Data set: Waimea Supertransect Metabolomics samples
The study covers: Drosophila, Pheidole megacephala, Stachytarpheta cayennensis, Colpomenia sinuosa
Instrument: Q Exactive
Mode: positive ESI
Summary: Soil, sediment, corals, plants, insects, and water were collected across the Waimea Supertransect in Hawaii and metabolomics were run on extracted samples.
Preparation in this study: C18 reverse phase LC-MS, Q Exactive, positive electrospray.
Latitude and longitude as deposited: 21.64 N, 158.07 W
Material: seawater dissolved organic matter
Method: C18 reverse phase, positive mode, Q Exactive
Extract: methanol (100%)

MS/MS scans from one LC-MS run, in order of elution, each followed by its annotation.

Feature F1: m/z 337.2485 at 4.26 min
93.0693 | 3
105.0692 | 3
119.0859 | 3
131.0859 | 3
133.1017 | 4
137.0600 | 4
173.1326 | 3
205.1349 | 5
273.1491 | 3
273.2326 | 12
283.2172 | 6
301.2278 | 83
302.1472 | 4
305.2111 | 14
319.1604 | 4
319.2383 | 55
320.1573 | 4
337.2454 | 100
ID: Not annotated.

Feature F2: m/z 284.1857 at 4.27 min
93.0704 | 11 <C7H9+>
99.0446 | 100 <C5H7O2+>
107.0858 | 10 <C8H11+>
109.0654 | 15 <C7H9O+>
109.1018 | 10 <C8H13+>
121.1017 | 13 <C9H13+>
133.1015 | 9 <C10H13+>
135.0805 | 10 <C9H11O+>
149.0962 | 12 <C10H13O+>
151.1123 | 11 <C10H15O+>
153.0912 | 18 <C9H13O2+>
171.1173 | 9 <C13H15+>
173.0965 | 26 <C12H13O+>
189.1274 | 15 <C13H17O+>
191.1067 | 19 <C12H15O2+>
213.1277 | 14 <C15H17O+>
224.1644 | 16
231.1381 | 37 <C15H19O2+>
249.1488 | 43 <C15H21O3+>
252.1677 | 14
266.1754 | 39 <C15H24NO3+>
267.1595 | 29 <C15H23O4+>
ID: The ion is C15H26NO4+.

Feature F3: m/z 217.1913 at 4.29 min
86.0971 | 11 <C5H12N+>
87.1004 | 9
100.0762 | 11 <C5H10NO+>
128.1072 | 5 <C7H14NO+>
129.1108 | 7
130.1593 | 8 <C8H20N+>
156.1385 | 100 <C9H18NO+>
170.1178 | 4
171.1212 | 15
200.1647 | 9 <C11H22NO2+>
217.1912 | 13 <C11H25N2O2+ precursor>
ID: Likely formula C11H24N2O2 ([M+H]+, ion C11H25N2O2+).

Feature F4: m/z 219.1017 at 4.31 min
79.0549 | 6 <C6H7+>
83.0499 | 6 <C5H7O+>
91.0549 | 11 <C7H7+>
95.0498 | 6
105.0704 | 11 <C8H9+>
117.0702 | 9 <C9H9+>
119.0860 | 12 <C9H11+>
121.0651 | 11
131.0858 | 10 <C10H11+>
135.0443 | 53 <C8H7O2+>
145.1015 | 21 <C11H13+>
147.0807 | 21 <C10H11O+>
149.0602 | 7 <C9H9O2+>
159.0808 | 8
159.1168 | 8
173.0963 | 11 <C12H13O+>
173.1328 | 9
175.0759 | 19 <C11H11O2+>
177.0915 | 6
191.1068 | 10 <C12H15O2+>
201.0911 | 18 <C13H13O2+>
219.1019 | 100 <C13H15O3+ precursor>
ID: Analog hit: 9,9a-dihydroxy-3,4a,5-trimethyl-5,6,7,8,8a,9-hexahydro-4H-benzo[f][1]benzofuran-2-one | CC1=C2CC3(C)C(C)CCCC3C(O)C2(O)OC1=O | [M+H-H2O]+ | delta -30.0470 | -C2H6. Ion formula C13H15O3+. The formula is firmer than the structure.

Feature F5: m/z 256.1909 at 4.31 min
84.0814 | 14 <C5H10N+>
86.0971 | 52 <C5H12N+>
107.0860 | 4 <C8H11+>
112.0761 | 7 <C6H10NO+>
125.0964 | 4 <C8H13O+>
153.0911 | 5 <C9H13O2+>
210.1854 | 12 <C13H24NO+>
238.1803 | 100 <C14H24NO2+>
256.1907 | 21 <C14H26NO3+ precursor>
ID: Likely formula C14H25NO3 ([M+H]+, ion C14H26NO3+).
Structure candidates for C14H25NO3 [M+H]+, most likely first: O=C(O)CCCCCCCC(=O)N1CCCCC1 (in silico): 0.20; not listed: 0.80
